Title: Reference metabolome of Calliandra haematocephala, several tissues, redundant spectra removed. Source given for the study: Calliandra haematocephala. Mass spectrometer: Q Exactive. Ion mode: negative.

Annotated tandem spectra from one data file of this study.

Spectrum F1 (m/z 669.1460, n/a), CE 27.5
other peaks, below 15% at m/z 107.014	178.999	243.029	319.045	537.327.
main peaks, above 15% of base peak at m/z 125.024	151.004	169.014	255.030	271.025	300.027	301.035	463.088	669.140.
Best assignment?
C32H29O16-; most likely C32H30O16 as [M-H]-. No structure assigned. Likely class: Flavonoids.
Possible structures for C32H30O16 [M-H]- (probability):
  COc1cc(C=CC(=O)OCC2OC(Oc3c(-c4ccc(O)c(O)c4)oc4cc(O)cc(O)c4c3=O)C(O)C(O)C2O)cc(OC)c1O (49%)
  COc1cc(C=CC(=O)OC2C(Oc3c(-c4ccc(O)c(O)c4)oc4cc(O)cc(O)c4c3=O)OC(CO)C(O)C2O)cc(OC)c1O (4%)
  something else (47%)
Fragment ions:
  669.140 C32H29O16- precursor
  463.088 C21H19O12-
  319.045 C15H11O8-
  300.027 C15H8O7-•
  243.029 C13H7O5-
  169.014 C7H5O5-
  125.024 C6H5O3-

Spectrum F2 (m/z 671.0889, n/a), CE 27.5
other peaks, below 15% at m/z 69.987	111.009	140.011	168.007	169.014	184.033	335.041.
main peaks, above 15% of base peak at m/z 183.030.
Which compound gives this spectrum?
Composition C30H23O18-; not identified further. Likely class: Depsides and depsidones.
Possible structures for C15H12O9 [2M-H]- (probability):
  COC(=O)c1cc(O)c(O)c(OC(=O)c2cc(O)c(O)c(O)c2)c1 (30%)
  COC(=O)c1cc(O)c(OC(=O)c2cc(O)c(O)c(O)c2)c(O)c1 (in silico) (5%)
  something else (65%)
Fragment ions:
  335.041 C15H11O9-
  183.030 C8H7O5-

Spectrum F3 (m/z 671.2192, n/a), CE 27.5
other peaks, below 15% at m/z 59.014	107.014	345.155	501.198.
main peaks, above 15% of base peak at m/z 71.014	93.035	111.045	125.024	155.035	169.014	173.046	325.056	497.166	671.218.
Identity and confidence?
Composition C30H39O17-; not identified further.
Fragment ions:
  671.218 C30H39O17- precursor
  501.198 C23H33O12-
  497.166 C23H29O12-
  345.155 C16H25O8-
  325.056 C14H13O9-
  173.046 C7H9O5-
  169.014 C7H5O5-
  155.035 C7H7O4-
  125.024 C6H5O3-
  111.045 C6H7O2-
  93.035 C6H5O-
  71.014 C3H3O2-
  59.014 C2H3O2-

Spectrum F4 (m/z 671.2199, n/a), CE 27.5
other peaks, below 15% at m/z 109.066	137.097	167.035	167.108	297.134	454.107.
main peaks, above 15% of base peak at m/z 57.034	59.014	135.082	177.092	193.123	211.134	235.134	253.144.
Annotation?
Ion formula probably C30H39O17-.
Fragment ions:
  297.134 C15H21O6-
  253.144 C14H21O4-
  235.134 C14H19O3-
  211.134 C12H19O3-
  193.123 C12H17O2-
  177.092 C11H13O2-
  167.108 C10H15O2-
  167.035 C8H7O4-
  137.097 C9H13O-
  135.082 C9H11O-
  109.066 C7H9O-
  59.014 C2H3O2-
  57.034 C3H5O-

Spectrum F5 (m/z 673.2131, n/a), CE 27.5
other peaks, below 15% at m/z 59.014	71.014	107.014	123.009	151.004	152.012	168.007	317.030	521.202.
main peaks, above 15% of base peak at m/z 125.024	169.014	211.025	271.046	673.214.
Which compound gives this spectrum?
C33H37O15-; most likely C33H38O15 as [M-H]-. No structure assigned.
Fragment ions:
  673.214 C33H37O15- precursor
  521.202 C26H33O11-
  317.030 C15H9O8-
  271.046 C11H11O8-
  211.025 C9H7O6-
  169.014 C7H5O5-
  168.007 C7H4O5-•
  152.012 C7H4O4-•
  125.024 C6H5O3-
  71.014 C3H3O2-
  59.014 C2H3O2-

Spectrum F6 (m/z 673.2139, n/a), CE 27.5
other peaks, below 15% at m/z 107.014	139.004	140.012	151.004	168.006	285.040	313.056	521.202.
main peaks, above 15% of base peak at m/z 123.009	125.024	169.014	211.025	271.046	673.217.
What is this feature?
C33H37O15-; most likely C33H38O15 as [M-H]-. No structure assigned.
Fragment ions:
  673.217 C33H37O15- precursor
  521.202 C26H33O11-
  313.056 C13H13O9-
  285.040 C15H9O6-
  271.046 C11H11O8-
  211.025 C9H7O6-
  169.014 C7H5O5-
  168.006 C7H4O5-•
  125.024 C6H5O3-

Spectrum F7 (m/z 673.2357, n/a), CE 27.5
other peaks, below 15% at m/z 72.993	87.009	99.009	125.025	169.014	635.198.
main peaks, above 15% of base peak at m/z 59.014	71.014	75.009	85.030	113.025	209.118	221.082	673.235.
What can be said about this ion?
Formula only (level 4): ion C30H41O17-; adduct uncertain.
Fragment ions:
  673.235 C30H41O17- precursor
  221.082 C12H13O4-
  209.118 C12H17O3-
  169.014 C7H5O5-
  125.025 C6H5O3-
  113.025 C5H5O3-
  99.009 C4H3O3-
  87.009 C3H3O3-
  85.030 C4H5O2-
  75.009 C2H3O3-
  72.993 C2HO3-
  71.014 C3H3O2-
  59.014 C2H3O2-

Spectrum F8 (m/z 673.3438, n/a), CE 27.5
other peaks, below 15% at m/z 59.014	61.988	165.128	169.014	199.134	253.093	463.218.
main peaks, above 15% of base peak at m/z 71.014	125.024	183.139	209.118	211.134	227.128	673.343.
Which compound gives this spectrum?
Composition C33H53O14-; not identified further.
Fragment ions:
  673.343 C33H53O14- precursor
  463.218 C21H35O11-
  253.093 C9H17O8-
  227.128 C12H19O4-
  211.134 C12H19O3-
  209.118 C12H17O3-
  199.134 C11H19O3-
  183.139 C11H19O2-
  169.014 C7H5O5-
  165.128 C11H17O-
  125.024 C6H5O3-
  71.014 C3H3O2-
  59.014 C2H3O2-

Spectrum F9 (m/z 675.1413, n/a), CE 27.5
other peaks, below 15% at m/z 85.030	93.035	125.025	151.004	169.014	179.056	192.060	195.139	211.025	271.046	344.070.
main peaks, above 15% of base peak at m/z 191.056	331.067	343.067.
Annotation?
Ion formula probably C27H31O20-.
Fragment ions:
  343.067 C14H15O10-
  331.067 C13H15O10-
  271.046 C11H11O8-
  211.025 C9H7O6-
  191.056 C7H11O6-
  169.014 C7H5O5-
  125.025 C6H5O3-
  85.030 C4H5O2-

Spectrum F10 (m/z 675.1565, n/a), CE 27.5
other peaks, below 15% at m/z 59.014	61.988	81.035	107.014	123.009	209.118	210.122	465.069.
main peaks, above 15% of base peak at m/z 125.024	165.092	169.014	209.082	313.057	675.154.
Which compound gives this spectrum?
Composition C31H31O17-; not identified further. Likely class: Organooxygen compounds.
Fragment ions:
  675.154 C31H31O17- precursor
  465.069 C20H17O13-
  313.057 C13H13O9-
  209.118 C12H17O3-
  209.082 C11H13O4-
  169.014 C7H5O5-
  165.092 C10H13O2-
  125.024 C6H5O3-
  81.035 C5H5O-
  59.014 C2H3O2-

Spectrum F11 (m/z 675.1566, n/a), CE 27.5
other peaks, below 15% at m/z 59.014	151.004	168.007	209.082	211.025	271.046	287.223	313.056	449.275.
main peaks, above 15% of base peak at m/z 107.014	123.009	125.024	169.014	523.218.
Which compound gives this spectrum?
C31H31O17-; most likely C31H32O17 as [M-H]-. No structure assigned. Likely class: Organooxygen compounds.
Fragment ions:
  313.056 C13H13O9-
  271.046 C11H11O8-
  211.025 C9H7O6-
  209.082 C11H13O4-
  169.014 C7H5O5-
  168.007 C7H4O5-•
  125.024 C6H5O3-
  59.014 C2H3O2-

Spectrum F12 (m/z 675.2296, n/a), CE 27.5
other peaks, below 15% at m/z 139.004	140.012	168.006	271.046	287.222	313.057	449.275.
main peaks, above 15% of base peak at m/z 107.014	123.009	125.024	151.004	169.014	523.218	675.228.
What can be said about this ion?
C33H39O15-; most likely C33H40O15 as [M-H]-. No structure assigned.
Fragment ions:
  675.228 C33H39O15- precursor
  523.218 C26H35O11-
  313.057 C13H13O9-
  271.046 C11H11O8-
  169.014 C7H5O5-
  168.006 C7H4O5-•
  125.024 C6H5O3-

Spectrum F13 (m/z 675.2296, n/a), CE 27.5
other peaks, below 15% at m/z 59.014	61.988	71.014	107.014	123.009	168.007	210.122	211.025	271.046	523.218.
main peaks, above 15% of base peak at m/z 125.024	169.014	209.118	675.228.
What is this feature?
Composition C33H39O15-; not identified further.
Fragment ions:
  675.228 C33H39O15- precursor
  523.218 C26H35O11-
  271.046 C11H11O8-
  211.025 C9H7O6-
  209.118 C12H17O3-
  169.014 C7H5O5-
  168.007 C7H4O5-•
  125.024 C6H5O3-
  71.014 C3H3O2-
  59.014 C2H3O2-

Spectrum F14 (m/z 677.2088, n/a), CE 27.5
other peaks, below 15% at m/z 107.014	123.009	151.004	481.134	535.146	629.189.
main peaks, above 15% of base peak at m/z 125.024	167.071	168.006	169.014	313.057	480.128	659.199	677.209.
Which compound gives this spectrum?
C32H37O16-; most likely C32H38O16 as [M-H]-. No structure assigned.
Fragment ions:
  677.209 C32H37O16- precursor
  659.199 C32H35O15- loss of H2O
  629.189 C31H33O14- loss of CH4O2
  535.146 C25H27O13-
  480.128 C22H24O12-•
  313.057 C13H13O9-
  169.014 C7H5O5-
  168.006 C7H4O5-•
  167.071 C9H11O3-
  125.024 C6H5O3-

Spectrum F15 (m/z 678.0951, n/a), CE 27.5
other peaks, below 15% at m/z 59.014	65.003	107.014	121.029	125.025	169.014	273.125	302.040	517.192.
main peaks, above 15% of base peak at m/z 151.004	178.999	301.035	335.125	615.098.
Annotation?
C20H30N3O19P2- fits the precursor and fragments; [M-H]- of C20H31N3O19P2. Structure not assigned.
Fragment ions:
  335.125 C16H19N2O6-
  169.014 C7H5O5-
  125.025 C6H5O3-
  121.029 C7H5O2-
  65.003 C4HO-
  59.014 C2H3O2-

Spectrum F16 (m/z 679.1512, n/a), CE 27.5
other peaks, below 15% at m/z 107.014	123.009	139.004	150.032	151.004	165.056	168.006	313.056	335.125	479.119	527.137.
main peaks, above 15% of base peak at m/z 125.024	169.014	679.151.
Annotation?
C30H31O18-; most likely C30H32O18 as [M-H]-. No structure assigned.
Fragment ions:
  679.151 C30H31O18- precursor
  479.119 C22H23O12-
  313.056 C13H13O9-
  169.014 C7H5O5-
  168.006 C7H4O5-•
  165.056 C9H9O3-
  125.024 C6H5O3-

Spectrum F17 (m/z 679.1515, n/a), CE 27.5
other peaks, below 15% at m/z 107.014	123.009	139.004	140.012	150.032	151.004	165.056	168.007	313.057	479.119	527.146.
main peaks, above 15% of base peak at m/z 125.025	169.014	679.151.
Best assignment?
C30H31O18-; most likely C30H32O18 as [M-H]-. No structure assigned.
Fragment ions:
  679.151 C30H31O18- precursor
  479.119 C22H23O12-
  313.057 C13H13O9-
  169.014 C7H5O5-
  168.007 C7H4O5-•
  165.056 C9H9O3-
  125.025 C6H5O3-

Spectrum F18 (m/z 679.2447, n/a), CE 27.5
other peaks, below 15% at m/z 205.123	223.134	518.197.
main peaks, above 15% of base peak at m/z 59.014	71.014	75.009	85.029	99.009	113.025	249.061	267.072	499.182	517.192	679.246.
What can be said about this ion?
C29H43O18-; most likely C29H44O18 as [M-H]-. No structure assigned.
Fragment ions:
  679.246 C29H43O18- precursor
  517.192 C23H33O13-
  499.182 C23H31O12-
  267.072 C9H15O9-
  249.061 C9H13O8-
  223.134 C13H19O3-
  205.123 C13H17O2-
  113.025 C5H5O3-
  99.009 C4H3O3-
  85.029 C4H5O2-
  75.009 C2H3O3-
  71.014 C3H3O2-
  59.014 C2H3O2-

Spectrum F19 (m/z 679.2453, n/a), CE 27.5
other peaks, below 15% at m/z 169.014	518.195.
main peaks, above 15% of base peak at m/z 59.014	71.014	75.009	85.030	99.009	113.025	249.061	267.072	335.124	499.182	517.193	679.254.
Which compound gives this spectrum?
Composition C29H43O18-; not identified further.
Fragment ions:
  679.254 C29H43O18- precursor
  517.193 C23H33O13-
  499.182 C23H31O12-
  267.072 C9H15O9-
  249.061 C9H13O8-
  169.014 C7H5O5-
  113.025 C5H5O3-
  99.009 C4H3O3-
  85.030 C4H5O2-
  75.009 C2H3O3-
  71.014 C3H3O2-
  59.014 C2H3O2-

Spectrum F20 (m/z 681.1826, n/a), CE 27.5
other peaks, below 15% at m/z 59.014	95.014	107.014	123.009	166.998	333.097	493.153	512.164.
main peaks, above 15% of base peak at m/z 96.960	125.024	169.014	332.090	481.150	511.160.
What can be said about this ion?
Composition C34H33O15-; not identified further.
Fragment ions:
  511.160 C27H27O10-
  493.153 C27H25O9-
  481.150 C26H25O9-
  332.090 C17H16O7-•
  169.014 C7H5O5-
  125.024 C6H5O3-
  95.014 C5H3O2-
  59.014 C2H3O2-
